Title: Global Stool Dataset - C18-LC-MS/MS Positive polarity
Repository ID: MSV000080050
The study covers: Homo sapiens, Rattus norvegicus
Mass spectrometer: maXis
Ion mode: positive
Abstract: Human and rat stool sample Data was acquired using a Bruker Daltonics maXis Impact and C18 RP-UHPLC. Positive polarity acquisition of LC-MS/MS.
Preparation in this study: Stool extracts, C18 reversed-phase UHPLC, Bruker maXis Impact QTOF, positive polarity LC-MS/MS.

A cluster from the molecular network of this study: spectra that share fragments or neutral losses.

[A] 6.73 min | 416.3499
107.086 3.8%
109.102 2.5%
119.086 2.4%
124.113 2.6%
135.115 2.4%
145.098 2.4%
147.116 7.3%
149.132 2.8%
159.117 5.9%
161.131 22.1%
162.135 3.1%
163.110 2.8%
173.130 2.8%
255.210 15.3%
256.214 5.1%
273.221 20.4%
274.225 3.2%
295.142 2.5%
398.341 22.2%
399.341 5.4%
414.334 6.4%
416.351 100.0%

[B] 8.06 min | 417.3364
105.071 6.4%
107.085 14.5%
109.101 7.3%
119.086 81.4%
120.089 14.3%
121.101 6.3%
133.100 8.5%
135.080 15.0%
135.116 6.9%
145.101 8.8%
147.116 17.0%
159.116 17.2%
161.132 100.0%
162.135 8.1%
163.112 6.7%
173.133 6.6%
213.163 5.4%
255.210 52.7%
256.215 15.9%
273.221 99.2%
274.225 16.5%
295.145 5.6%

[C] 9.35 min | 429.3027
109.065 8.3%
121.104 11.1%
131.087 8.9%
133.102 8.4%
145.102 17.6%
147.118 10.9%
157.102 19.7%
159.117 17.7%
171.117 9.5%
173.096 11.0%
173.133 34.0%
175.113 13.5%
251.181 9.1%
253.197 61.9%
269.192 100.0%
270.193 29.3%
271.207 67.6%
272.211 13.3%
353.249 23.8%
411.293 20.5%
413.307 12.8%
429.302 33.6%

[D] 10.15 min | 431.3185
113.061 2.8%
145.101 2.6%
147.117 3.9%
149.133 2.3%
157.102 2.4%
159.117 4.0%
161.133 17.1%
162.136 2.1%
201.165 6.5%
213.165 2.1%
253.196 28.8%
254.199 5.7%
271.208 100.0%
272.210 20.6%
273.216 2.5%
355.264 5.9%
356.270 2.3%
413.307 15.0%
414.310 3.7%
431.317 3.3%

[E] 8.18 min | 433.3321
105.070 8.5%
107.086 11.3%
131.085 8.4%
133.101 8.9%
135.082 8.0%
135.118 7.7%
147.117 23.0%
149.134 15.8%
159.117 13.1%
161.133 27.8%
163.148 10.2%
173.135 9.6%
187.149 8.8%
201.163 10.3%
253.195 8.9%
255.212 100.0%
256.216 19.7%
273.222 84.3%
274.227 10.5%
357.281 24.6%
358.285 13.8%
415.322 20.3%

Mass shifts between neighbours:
B vs A: delta m/z 0.987, +O -HN
E vs B: delta m/z 15.996, +O
E vs D: delta m/z 2.014, +H2
D vs C: delta m/z 2.016, +H2

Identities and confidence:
A: Neutral losses: H2O (water) to 398.341. Level 3: C27H45NO2 | [M+H]+ | Tomatidine or isomer | CC1CCC2(NC1)OC1CC3C4CCC5CC(O)CCC5(C)C4CCC3(C)C1C2C. (Lipids and lipid-like molecules / Steroids and steroid derivatives)
B: Peaks explained: 273.221 C19H29O+, 161.132 C12H17+. [M+H]+ of C27H44O3. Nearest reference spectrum Tigogenin, CC1CCC2(OC1)OC1CC3C4CCC5CC(O)CCC5(C)C4CCC3(C)C1C2C; the fit is partial, so an isomer is as likely. Belongs to Lipids and lipid-like molecules / Prenol lipids.
E: Main product ions: 357.281 C24H37O2+, 273.222 C19H29O+, 255.212 C19H27+, 161.133 C12H17+. Ion formula C27H45O4+; adduct and structure open.
D: Ion formula C27H43O4+; adduct and structure open. Likely class: Steroids and steroid derivatives.
C: Ion formula C27H41O4+; adduct and structure open.
